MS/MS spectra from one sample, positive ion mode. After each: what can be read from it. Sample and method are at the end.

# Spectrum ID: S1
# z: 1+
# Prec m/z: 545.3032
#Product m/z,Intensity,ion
131.082,74,
275.198,219,C16H28NaO2+
282.132,52,
284.147,999,C12H23NNaO5+
285.151,149,
$$$$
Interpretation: C24H46N2NaO10+; most likely C12H23NO5 as [2M+Na]+. No structure assigned. Another ion of the same compound would help confirm this. Eluted at 5.9 min.

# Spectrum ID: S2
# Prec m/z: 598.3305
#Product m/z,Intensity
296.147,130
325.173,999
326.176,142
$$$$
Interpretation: Not annotated. Eluted at 6.9 min.

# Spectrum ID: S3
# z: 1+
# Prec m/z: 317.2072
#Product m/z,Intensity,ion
70.065,44,C4H8N+
86.060,210,C4H8NO+
113.070,152,C5H9N2O+
114.055,895,C5H8NO2+
115.058,62,
116.070,72,C5H10NO2+
127.112,45,C8H15O+
131.081,999,
132.084,55,
155.082,50,C7H11N2O2+
173.092,772,C7H13N2O3+
174.095,62,
191.103,288,C7H15N2O4+
317.208,222,precursor
$$$$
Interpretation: Ion formula probably C15H29N2O5+. Likely class: Carboxylic acids and derivatives. Eluted at 7.1 min.

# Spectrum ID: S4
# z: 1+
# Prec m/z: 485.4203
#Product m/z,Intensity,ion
69.070,88,C5H9+
81.070,100,C6H9+
83.085,176,C6H11+
93.069,90,C7H9+
95.086,148,C7H11+
97.065,94,C6H9O+
97.101,166,C7H13+
107.085,120,C8H11+
109.101,182,C8H13+
111.081,100,C7H11O+
111.117,120,C8H15+
121.101,190,C9H13+
125.096,71,C8H13O+
135.117,254,C10H15+
139.112,83,C9H15O+
149.132,97,C11H17+
191.179,547,C14H23+
209.190,639,C14H25O+
210.194,117,
227.201,232,C14H27O2+
241.216,999,C15H29O2+
242.220,138,
$$$$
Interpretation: Ion formula probably C29H57O5+. Eluted at 17.9 min.

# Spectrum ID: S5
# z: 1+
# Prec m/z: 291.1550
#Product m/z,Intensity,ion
70.065,85,C4H8N+
86.060,369,C4H8NO+
97.064,53,
113.071,52,C5H9N2O+
114.055,584,C5H8NO2+
116.070,111,C5H10NO2+
131.082,506,
132.085,67,
144.066,53,C6H10NO3+
159.076,353,C6H11N2O3+
177.087,999,C6H13N2O4+
178.091,90,
273.145,275,C12H21N2O5+ (H2O lost)
291.155,347,precursor
$$$$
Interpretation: C12H23N2O6+; most likely C12H22N2O6 as [M+H]+. No structure assigned. Likely class: Carboxylic acids and derivatives. Eluted at 1.0 min.

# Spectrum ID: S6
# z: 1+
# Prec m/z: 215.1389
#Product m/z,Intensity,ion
95.086,102,C7H11+
99.055,69,C4H7N2O+
109.101,69,C8H13+
136.112,40,C9H14N+ (CH5NO3 lost)
179.118,117,C10H15N2O+ (2 H2O lost)
197.129,999,C10H17N2O2+ (H2O lost)
198.132,103,
215.140,245,precursor
$$$$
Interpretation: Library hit: Dethiobiotin; C10H18N2O3; [M+H]+; C(CCCCC(=O)O)C1NC(=O)NC1C. Class: Fatty Acyls. Eluted at 4.4 min.

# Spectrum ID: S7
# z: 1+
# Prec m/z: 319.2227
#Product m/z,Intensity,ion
68.049,90,C4H6N+
69.069,57,C5H9+
70.065,680,C4H8N+
85.076,94,C4H9N2+
86.060,602,C4H8NO+
87.064,51,
114.055,576,C5H8NO2+
116.070,954,C5H10NO2+
117.074,93,
131.081,999,
132.065,140,C5H10NO3+
135.116,60,C10H15+
149.092,451,C5H13N2O3+
153.128,44,C10H17O+
169.123,161,C10H17O2+
170.126,48,
283.202,83,C15H27N2O3+ (2 H2O lost)
299.196,154,
301.211,252,C15H29N2O4+ (H2O lost)
319.223,785,precursor
$$$$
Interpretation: C15H31N2O5+; most likely C15H30N2O5 as [M+H]+. No structure assigned. Eluted at 6.4 min.

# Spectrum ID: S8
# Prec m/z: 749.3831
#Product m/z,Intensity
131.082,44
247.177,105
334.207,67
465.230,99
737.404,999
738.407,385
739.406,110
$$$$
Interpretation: Not annotated. Eluted at 3.3 min.

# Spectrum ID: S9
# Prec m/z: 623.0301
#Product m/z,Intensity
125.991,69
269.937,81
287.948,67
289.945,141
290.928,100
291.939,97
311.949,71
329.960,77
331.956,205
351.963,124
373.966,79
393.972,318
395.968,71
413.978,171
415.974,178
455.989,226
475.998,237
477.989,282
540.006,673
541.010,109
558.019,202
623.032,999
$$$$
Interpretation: Unknown. Eluted at 2.3 min.

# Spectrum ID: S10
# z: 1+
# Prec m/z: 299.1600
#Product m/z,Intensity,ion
70.065,999,C4H8N+
71.049,90,C4H7O+
71.068,57,
88.076,65,C4H10NO+
98.060,357,C5H8NO+
116.070,629,C5H10NO2+
117.074,41,
144.065,157,C6H10NO3+
156.102,126,C8H14NO2+
225.160,337,C12H21N2O2+ (C2H2O3 lost)
226.163,46,
253.155,216,C13H21N2O3+ (CH2O2 lost)
254.158,40,
271.165,298,C13H23N2O4+ (CO lost)
272.167,68,
281.151,132,
299.160,759,precursor
$$$$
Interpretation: Composition C14H23N2O5+; not identified further. Likely class: Carboxylic acids and derivatives. Eluted at 5.7 min.

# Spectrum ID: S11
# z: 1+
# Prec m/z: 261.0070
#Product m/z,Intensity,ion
91.054,102,C7H7+
123.026,200,C7H7S+
124.034,250,C7H8S+•
125.040,69,
138.050,126,C8H10S+•
151.021,74,C8H7OS+
156.006,124,C7H8S2+•
171.030,167,C8H11S2+ (C2H2O2S lost)
184.001,238,C8H8OS2+•
185.008,111,C8H9OS2+ (C2H4OS lost)
197.981,92,C8H6O2S2+•
198.988,158,C8H7O2S2+ (C2H6S lost)
199.024,639,C9H11OS2+ (CH2OS lost)
200.028,80,
202.966,98,C7H7OS3+ (C3H6O lost)
211.996,583,C9H8O2S2+•
213.003,303,C9H9O2S2+ (CH4S lost)
214.011,103,C9H10O2S2+•
227.020,572,C10H11O2S2+ (H2S lost)
230.961,427,C8H7O2S3+ (C2H6 lost)
245.984,281,C9H10O2S3+•
261.007,999,precursor
$$$$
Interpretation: Composition C10H13O2S3+; not identified further. Likely class: Organooxygen compounds. Eluted at 7.4 min.

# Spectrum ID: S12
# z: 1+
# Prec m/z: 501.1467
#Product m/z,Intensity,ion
103.054,42,C8H7+
120.081,999,C8H10N+
121.084,88,
122.009,226,
130.050,212,C5H8NO3+
131.049,67,C9H7O+
176.052,64,C10H10NS+
177.032,164,
208.010,44,C6H10NO3S2+
225.037,67,
243.044,42,
277.119,59,C14H17N2O4+
279.046,63,C9H15N2O4S2+
291.191,71,
354.080,87,
426.114,64,C18H24N3O5S2+ (C2H5NO2 lost)
501.147,689,precursor
$$$$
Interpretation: C20H29N4O7S2+; most likely C20H28N4O7S2 as [M+H]+. No structure assigned. Likely class: Polypeptides. Eluted at 4.0 min.
Possible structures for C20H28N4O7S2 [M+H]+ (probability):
  CSSCC(NC(=O)CCC(NC(=O)C(N)Cc1ccccc1)C(=O)O)C(=O)NCC(=O)O (in silico) 13%
  other 87%

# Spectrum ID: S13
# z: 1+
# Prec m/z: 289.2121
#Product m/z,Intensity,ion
70.066,43,
82.065,63,
84.081,289,C5H10N+
86.060,43,
100.076,999,C5H10NO+
101.079,55,
114.055,43,
127.111,42,C8H15O+
128.071,146,C6H10NO2+
130.086,152,C6H12NO2+
131.082,45,
145.098,152,C6H13N2O2+
163.108,529,C6H15N2O3+
164.110,42,
289.212,508,precursor
$$$$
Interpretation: Level 3: related to the [M+H]+ ion of Lys-C8:0, CCCCCCCC(=O)NC(CCCCN)C(=O)O, with +O (+15.9949 Da). (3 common, 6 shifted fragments) So [M+H]+ of C14H28N2O4. The link is tentative. Eluted at 6.1 min.

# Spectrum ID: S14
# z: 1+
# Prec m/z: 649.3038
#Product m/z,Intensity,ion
86.060,132,C4H8NO+
113.071,82,C5H9N2O+
114.055,225,C5H8NO2+
125.096,79,C8H13O+
131.082,855,
132.085,59,
159.076,600,C6H11N2O3+
173.055,56,C6H9N2O4+
173.092,67,C7H13N2O3+
191.067,207,C6H11N2O5+
218.114,210,C8H16N3O4+
272.088,160,C10H14N3O6+
283.165,64,C14H23N2O4+
319.187,62,
331.125,74,C12H19N4O7+
333.203,100,
349.136,82,C12H21N4O8+
501.220,57,C21H33N4O10+
519.229,124,C21H35N4O11+
631.293,174,C26H43N6O12+ (H2O lost)
632.294,57,
649.303,999,precursor
$$$$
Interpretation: C26H45N6O13+; most likely C26H44N6O13 as [M+H]+. No structure assigned. Eluted at 5.3 min.

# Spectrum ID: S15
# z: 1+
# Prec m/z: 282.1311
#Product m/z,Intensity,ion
86.059,55,C4H8NO+
131.082,55,
142.047,218,C4H9NNaO3+
264.121,53,C12H19NNaO4+ (H2O lost)
282.131,999,precursor
$$$$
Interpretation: C12H21NNaO5+; most likely C12H21NO5 as [M+Na]+. No structure assigned. Likely class: Carboxylic acids and derivatives. Eluted at 6.2 min.

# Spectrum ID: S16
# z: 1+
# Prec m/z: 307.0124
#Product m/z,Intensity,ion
123.026,66,
124.034,58,
138.050,57,
171.030,127,C8H11S2+
184.001,85,
198.988,52,
199.025,488,C9H11OS2+
200.028,52,
211.996,441,C9H8O2S2+•
213.002,158,
214.010,81,
227.020,204,C10H11O2S2+ (CH4O2S lost)
230.960,102,C8H7O2S3+ (C3H8O2 lost)
245.984,283,C9H10O2S3+•
261.007,999,C10H13O2S3+ (CH2O2 lost)
262.010,139,
263.004,105,
289.002,64,C11H13O3S3+ (H2O lost)
$$$$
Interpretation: Level 2: C11H14O4S3 | [M+H]+ | CSc1c(O)c(SC)c(SC)c(O)c1CC(=O)O. Eluted at 7.3 min.

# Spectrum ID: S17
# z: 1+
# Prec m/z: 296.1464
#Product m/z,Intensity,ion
108.041,48,C4H7NNaO+
152.032,302,C5H7NNaO3+
296.148,999,precursor
$$$$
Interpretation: Composition C13H23NNaO5+; not identified further. Eluted at 6.8 min.

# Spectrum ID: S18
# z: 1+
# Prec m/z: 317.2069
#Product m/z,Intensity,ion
68.049,46,C4H6N+
70.065,579,C4H8N+
86.060,379,C4H8NO+
114.055,373,C5H8NO2+
116.071,999,C5H10NO2+
117.073,60,
131.081,548,
132.066,86,C5H10NO3+
149.092,542,C5H13N2O3+
169.122,438,C10H17O2+
170.125,55,
253.191,115,C14H25N2O2+ (CH2O2 + H2O lost)
299.196,441,C15H27N2O4+ (H2O lost)
300.200,81,
301.209,45,
317.207,144,precursor
$$$$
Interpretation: C15H29N2O5+; most likely C15H28N2O5 as [M+H]+. No structure assigned. Likely class: Carboxylic acids and derivatives. Eluted at 6.4 min.

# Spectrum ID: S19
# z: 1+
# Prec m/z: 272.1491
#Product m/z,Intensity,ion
69.033,43,C4H5O+
79.054,40,C6H7+
81.070,47,C6H9+
83.085,40,C6H11+
97.101,91,C7H13+
102.055,130,C4H8NO2+
112.039,287,C5H6NO2+
114.055,49,C5H8NO2+
115.039,100,C5H7O3+
123.118,45,C9H15+
125.096,219,C8H13O+
130.050,472,C5H8NO3+
148.060,210,C5H10NO4+
156.102,72,C8H14NO2+
224.128,55,C12H18NO3+ (CH4O2 lost)
270.133,86,
272.149,999,precursor
$$$$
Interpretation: Composition C13H22NO5+; not identified further. Likely class: Carboxylic acids and derivatives. Eluted at 5.1 min.

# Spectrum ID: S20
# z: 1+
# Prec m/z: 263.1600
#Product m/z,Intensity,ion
69.070,70,C5H9+
70.065,491,C4H8N+
85.077,88,C4H9N2+
86.060,439,C4H8NO+
114.055,483,C5H8NO2+
115.056,77,
116.070,836,C5H10NO2+
120.081,158,C8H10N+
130.050,104,C5H8NO3+
131.081,999,
132.066,125,C5H10NO3+
132.081,247,C9H10N+
142.065,66,C10H8N+
144.081,207,C10H10N+
148.062,72,
149.092,301,C5H13N2O3+
159.091,328,C10H11N2+
170.059,85,
227.140,79,C11H19N2O3+ (2 H2O lost)
245.092,332,
245.150,319,C11H21N2O4+ (H2O lost)
263.160,950,precursor
$$$$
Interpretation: C11H23N2O5+; most likely C11H22N2O5 as [M+H]+. No structure assigned. Likely class: Carboxylic acids and derivatives. Eluted at 1.1 min.

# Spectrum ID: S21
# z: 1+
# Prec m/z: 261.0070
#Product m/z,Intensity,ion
91.054,99,C7H7+
123.026,174,C7H7S+
124.034,350,C7H8S+•
134.082,133,
138.050,120,C8H10S+•
151.022,115,C8H7OS+
156.006,156,C7H8S2+•
171.029,205,C8H11S2+ (C2H2O2S lost)
184.001,269,C8H8OS2+•
185.007,143,
198.988,146,C8H7O2S2+ (C2H6S lost)
199.024,734,C9H11OS2+ (CH2OS lost)
202.966,96,C7H7OS3+ (C3H6O lost)
210.988,83,C9H7O2S2+ (CH6S lost)
211.995,749,C9H8O2S2+•
213.003,357,C9H9O2S2+ (CH4S lost)
214.010,133,
227.020,623,C10H11O2S2+ (H2S lost)
228.023,86,
230.961,535,C8H7O2S3+ (C2H6 lost)
245.984,345,C9H10O2S3+•
261.008,999,precursor
$$$$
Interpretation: C10H13O2S3+; most likely C10H12O2S3 as [M+H]+. No structure assigned. Likely class: Organooxygen compounds. Eluted at 6.7 min.
Possible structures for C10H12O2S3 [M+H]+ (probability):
  CSC1=C(C)C(=O)C(SC)=C(SC)C1=O 30%
  CSC1=C(C)C(SC)=C(SC)C(=O)C1=O (in silico) 3%
  other 67%

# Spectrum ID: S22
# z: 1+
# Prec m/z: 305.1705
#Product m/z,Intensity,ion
68.050,44,C4H6N+
69.070,44,C5H9+
70.065,105,C4H8N+
86.060,346,C4H8NO+
97.065,90,C6H9O+
113.071,67,C5H9N2O+
114.055,761,C5H8NO2+
115.058,49,
116.071,157,C5H10NO2+
131.082,999,
132.084,95,
173.092,578,C7H13N2O3+
174.095,60,
191.103,359,C7H15N2O4+
245.149,83,C11H21N2O4+ (C2H4O2 lost)
287.160,131,C13H23N2O5+ (H2O lost)
305.171,376,precursor
$$$$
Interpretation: C13H25N2O6+; most likely C13H24N2O6 as [M+H]+. No structure assigned. Likely class: Carboxylic acids and derivatives. Eluted at 3.5 min.

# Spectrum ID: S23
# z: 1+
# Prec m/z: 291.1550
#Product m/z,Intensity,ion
69.070,49,C5H9+
70.065,155,C4H8N+
86.060,328,C4H8NO+
97.064,59,C6H9O+
113.071,104,C5H9N2O+
114.055,637,C5H8NO2+
116.071,75,C5H10NO2+
131.082,582,
132.085,78,
159.077,387,C6H11N2O3+
177.087,999,C6H13N2O4+
178.089,67,
273.145,259,C12H21N2O5+ (H2O lost)
291.155,326,precursor
$$$$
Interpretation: C12H23N2O6+; most likely C12H22N2O6 as [M+H]+. No structure assigned. Likely class: Carboxylic acids and derivatives. Eluted at 1.6 min.

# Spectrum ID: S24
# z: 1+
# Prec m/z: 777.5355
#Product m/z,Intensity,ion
85.028,257,C4H5O2+
111.044,177,C6H7O2+
129.055,224,C6H9O3+
135.118,74,C10H15+
147.065,261,C6H11O4+
153.053,101,
171.066,97,C8H11O4+
191.179,427,C14H23+
209.191,490,C14H25O+
210.193,87,
227.201,189,C14H27O2+
239.092,214,C12H15O5+
241.216,717,C15H29O2+
242.220,108,
245.210,134,
257.101,156,
259.226,160,C15H31O3+
275.112,117,C12H19O7+
293.123,999,C12H21O8+
294.126,109,
485.418,268,
486.421,117,
$$$$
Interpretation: C41H77O13+; most likely C41H76O13 as [M+H]+. No structure assigned. Eluted at 17.9 min.

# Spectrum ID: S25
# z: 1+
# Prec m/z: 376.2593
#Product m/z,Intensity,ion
125.071,32,C6H9N2O+
126.055,29,C6H8NO2+
191.118,17,C11H15N2O+
208.145,54,C11H18N3O+
209.129,159,C11H17N2O2+
210.114,15,
210.131,21,
218.129,83,C12H16N3O+
219.113,23,C12H15N2O2+
274.191,10,C16H24N3O+
275.176,100,C16H23N2O2+
276.179,15,
292.202,197,C16H26N3O2+ (C5H8O lost)
293.188,81,
294.191,12,
302.186,164,C17H24N3O2+ (C4H10O lost)
303.190,29,
376.260,999,precursor
$$$$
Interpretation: Composition C21H34N3O3+; not identified further. Likely class: Benzene and substituted derivatives. Eluted at 9.4 min.

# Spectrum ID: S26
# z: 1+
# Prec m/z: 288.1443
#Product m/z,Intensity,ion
71.085,52,C5H11+
84.044,48,C4H6NO+
86.060,84,C4H8NO+
97.101,43,C7H13+
99.080,101,C6H11O+
102.055,102,C4H8NO2+
112.039,695,C5H6NO2+
114.054,47,C5H8NO2+
115.039,85,C5H7O3+
116.072,43,
125.096,41,C8H13O+
130.050,999,C5H8NO3+
131.053,55,
141.091,326,C8H13O2+
148.060,512,C5H10NO4+
150.076,50,C5H12NO4+
156.101,81,C8H14NO2+
170.118,46,C9H16NO2+
270.133,171,C13H20NO5+ (H2O lost)
272.149,201,
288.144,244,precursor
$$$$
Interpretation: C13H22NO6+; most likely C13H21NO6 as [M+H]+. No structure assigned. Likely class: Carboxylic acids and derivatives. Eluted at 5.3 min.
Possible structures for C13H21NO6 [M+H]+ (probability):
  CCCCCC(=O)CC(=O)NC(CCC(=O)O)C(=O)O (in silico) 17%
  other 83%

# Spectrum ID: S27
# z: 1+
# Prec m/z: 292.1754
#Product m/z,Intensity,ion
70.065,81,C4H8N+
71.049,143,C4H7O+
86.060,176,C4H8NO+
97.101,175,C7H13+
104.071,191,C4H10NO2+
114.055,141,C5H8NO2+
116.070,122,C5H10NO2+
117.055,75,C5H9O3+
125.096,72,C8H13O+
130.050,114,C5H8NO3+
131.082,191,
132.066,123,C5H10NO3+
148.061,84,C5H10NO4+
150.076,999,C5H12NO4+
151.078,69,
156.103,67,C8H14NO2+
272.149,175,
272.184,99,
273.183,86,
274.165,287,C13H24NO5+ (H2O lost)
290.196,76,
292.175,336,precursor
$$$$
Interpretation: C13H26NO6+; most likely C13H25NO6 as [M+H]+. No structure assigned. Eluted at 5.4 min.

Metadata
Organism or sample type: Burkholderia cenocepacia
Acquired on: impact II
Method: positive mode, impact II
Medium: M9 minimal medium
Strain: K56-2
Genotype: hmgA mutant (pyomelanin-producing)
Dataset: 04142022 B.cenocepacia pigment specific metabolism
